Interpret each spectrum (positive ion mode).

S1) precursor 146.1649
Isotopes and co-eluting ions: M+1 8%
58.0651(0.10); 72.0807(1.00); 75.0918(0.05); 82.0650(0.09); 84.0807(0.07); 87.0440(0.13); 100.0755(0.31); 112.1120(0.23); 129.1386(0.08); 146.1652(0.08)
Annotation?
C7H19N3, seen as [M+H]+; assigned to spermidine, NCCCCNCCCN. Class: Organonitrogen compounds. tR 427 s. Collision energy 50.
Peak formulas, by exact mass: m/z 58.0651 C3H8N+ (loss of C4H12N2); m/z 72.0807 C4H10N+ (*CCCCN); m/z 75.0918 C3H11N2+ (loss of C4H9N); m/z 129.1386 C7H17N2+ (loss of NH3); m/z 146.1652 C7H20N3+ precursor
Chance of each structure for C7H19N3 [M+H]+: spermidine, NCCCCNCCCN: 92%; none of these: 8%

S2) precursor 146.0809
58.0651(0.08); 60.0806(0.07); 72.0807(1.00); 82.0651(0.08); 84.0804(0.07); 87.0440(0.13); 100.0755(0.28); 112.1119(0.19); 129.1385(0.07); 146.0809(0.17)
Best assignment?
C6H12NO3+; most likely C6H11NO3 as [M+H]+. No structure assigned. Class: Carboxylic acids and derivatives. tR 428 s. Collision energy 50.
Peak formulas, by exact mass: m/z 58.0651 C3H8N+ (loss of C3H4O3); m/z 60.0806 C3H10N+ (loss of C3H2O3); m/z 72.0807 C4H10N+ (loss of C2H2O3); m/z 82.0651 C5H8N+ (loss of CH2O2 + H2O); m/z 84.0804 C5H10N+ (loss of CH2O3); m/z 87.0440 C4H7O2+ (loss of C2H5NO); m/z 100.0755 C5H10NO+ (loss of CH2O2); m/z 146.0809 C6H12NO3+ precursor

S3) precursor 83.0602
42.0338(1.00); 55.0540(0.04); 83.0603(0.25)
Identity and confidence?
Ion formula C4H7N2+; adduct and structure open. tR 427 s. Collision energy 50.
Peak formulas, by exact mass: m/z 42.0338 C2H4N+ (loss of C2H3N); m/z 83.0603 C4H7N2+ precursor

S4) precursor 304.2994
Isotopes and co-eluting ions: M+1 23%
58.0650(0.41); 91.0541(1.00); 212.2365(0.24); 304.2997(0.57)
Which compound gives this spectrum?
[M]+ of C21H38N: Benzododecinium, CCCCCCCCCCCC[N+](C)(C)Cc1ccccc1, or an isomer much like it. Class: Benzene and substituted derivatives. tR 428 s. Collision energy 50.
Peak formulas, by exact mass: m/z 58.0650 C3H8N+; m/z 91.0541 C7H7+; m/z 212.2365 C14H30N+ (loss of C7H8); m/z 304.2997 C21H38N+ precursor
Chance of each structure for C21H38N [M]+: Benzododecinium, CCCCCCCCCCCC[N+](C)(C)Cc1ccccc1: 97%; none of these: 3%

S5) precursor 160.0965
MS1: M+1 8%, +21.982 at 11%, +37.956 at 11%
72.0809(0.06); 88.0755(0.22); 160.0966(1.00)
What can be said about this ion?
Ion formula C7H14NO3+; adduct and structure open. tR 427 s. Collision energy 50.
Peak formulas, by exact mass: m/z 72.0809 C4H10N+ (loss of C3H4O3); m/z 88.0755 C4H10NO+ (loss of C3H4O2); m/z 160.0966 C7H14NO3+ precursor

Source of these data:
MS platform: Thermo Orbitrap Exploris 240
Run type: pooled QC
Sample metadata: material: Red blood cells; chromatography: HILIC; Atlantis Premier BEH Z-HILIC (100 x 2.1mm, 1.7um)
Dataset: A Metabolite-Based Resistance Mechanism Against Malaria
